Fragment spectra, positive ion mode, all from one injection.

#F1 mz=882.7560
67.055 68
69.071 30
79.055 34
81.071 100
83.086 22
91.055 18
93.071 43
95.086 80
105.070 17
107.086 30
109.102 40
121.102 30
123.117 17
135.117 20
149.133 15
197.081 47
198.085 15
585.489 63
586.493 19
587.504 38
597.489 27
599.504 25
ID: Level 3: TG 53:6 | C56H96O6 | [M+NH4]+. Only the total of carbons and double bonds is known. Retention time: 947 s.
Peak formulas, by exact mass: 599.504 C39H67O4+; 597.489 C39H65O4+; 587.504 C38H67O4+; 585.489 C38H65O4+; 197.081 C10H13O4+; 149.133 C11H17+; 135.117 C10H15+; 123.117 C9H15+; 121.102 C9H13+; 109.102 C8H13+; 107.086 C8H11+; 105.070 C8H9+; 95.086 C7H11+; 93.071 C7H9+; 91.055 C7H7+; 83.086 C6H11+; 81.071 C6H9+; 79.055 C6H7+; 69.071 C5H9+; 67.055 C5H7+

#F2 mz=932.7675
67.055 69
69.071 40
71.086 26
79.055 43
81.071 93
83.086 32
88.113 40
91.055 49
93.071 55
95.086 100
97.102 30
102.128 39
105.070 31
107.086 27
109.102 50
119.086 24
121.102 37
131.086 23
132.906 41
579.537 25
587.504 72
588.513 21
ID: The ion is C60H102NO6+. Likely class: Glycerolipids. (p = 0.94). Retention time: 949 s.
Peak formulas, by exact mass: 588.513 C38H68O4+•; 587.504 C38H67O4+; 579.537 C37H71O4+; 131.086 C10H11+; 121.102 C9H13+; 119.086 C9H11+; 109.102 C8H13+; 107.086 C8H11+; 105.070 C8H9+; 97.102 C7H13+; 95.086 C7H11+; 93.071 C7H9+; 91.055 C7H7+; 83.086 C6H11+; 81.071 C6H9+; 79.055 C6H7+; 71.086 C5H11+; 69.071 C5H9+; 67.055 C5H7+

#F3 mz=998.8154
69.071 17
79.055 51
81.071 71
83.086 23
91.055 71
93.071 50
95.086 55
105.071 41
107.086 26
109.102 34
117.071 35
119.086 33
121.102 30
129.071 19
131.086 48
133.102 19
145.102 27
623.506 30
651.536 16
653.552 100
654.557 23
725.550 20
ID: The ion is C65H108NO6+. Likely class: Glycerolipids. (p = 0.99). Retention time: 965 s.
Peak formulas, by exact mass: 725.550 C49H73O4+; 653.552 C43H73O4+; 651.536 C43H71O4+; 623.506 C41H67O4+; 145.102 C11H13+; 133.102 C10H13+; 131.086 C10H11+; 129.071 C10H9+; 121.102 C9H13+; 119.086 C9H11+; 117.071 C9H9+; 109.102 C8H13+; 107.086 C8H11+; 105.071 C8H9+; 95.086 C7H11+; 93.071 C7H9+; 91.055 C7H7+; 83.086 C6H11+; 81.071 C6H9+; 79.055 C6H7+; 69.071 C5H9+

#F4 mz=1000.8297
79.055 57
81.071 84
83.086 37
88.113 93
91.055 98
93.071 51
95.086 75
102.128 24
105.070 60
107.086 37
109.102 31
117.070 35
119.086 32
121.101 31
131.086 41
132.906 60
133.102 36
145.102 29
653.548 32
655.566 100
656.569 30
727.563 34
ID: Best ion formula, uncertain: C65H110NO6+. (p = 0.50). Retention time: 980 s.
Peak formulas, by exact mass: 727.563 C48H73NO4+•; 655.566 C43H75O4+; 145.102 C11H13+; 133.102 C10H13+; 131.086 C10H11+; 121.101 C9H13+; 119.086 C9H11+; 117.070 C9H9+; 109.102 C8H13+; 107.086 C8H11+; 105.070 C8H9+; 95.086 C7H11+; 93.071 C7H9+; 91.055 C7H7+; 83.086 C6H11+; 81.071 C6H9+; 79.055 C6H7+

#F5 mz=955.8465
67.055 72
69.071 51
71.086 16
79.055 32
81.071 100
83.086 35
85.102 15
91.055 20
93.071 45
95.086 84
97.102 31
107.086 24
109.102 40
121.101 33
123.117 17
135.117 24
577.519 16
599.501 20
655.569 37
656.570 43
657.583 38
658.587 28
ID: The ion is C60H111N2O6+. Another ion of the same compound would help confirm this. (p = 0.92). Retention time: 1009 s.
Peak formulas, by exact mass: 656.570 C42H74NO4+; 599.501 C34H67N2O6+; 135.117 C10H15+; 123.117 C9H15+; 121.101 C9H13+; 109.102 C8H13+; 107.086 C8H11+; 97.102 C7H13+; 95.086 C7H11+; 93.071 C7H9+; 91.055 C7H7+; 85.102 C6H13+; 83.086 C6H11+; 81.071 C6H9+; 79.055 C6H7+; 71.086 C5H11+; 69.071 C5H9+; 67.055 C5H7+

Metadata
Species: Homo sapiens
Instrument: Q-Exactive
Preparation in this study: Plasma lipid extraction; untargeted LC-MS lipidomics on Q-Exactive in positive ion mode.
Clinical group: early-stage lung cancer
Method: positive mode LC-MS, Q-Exactive
Material: plasma
Dataset: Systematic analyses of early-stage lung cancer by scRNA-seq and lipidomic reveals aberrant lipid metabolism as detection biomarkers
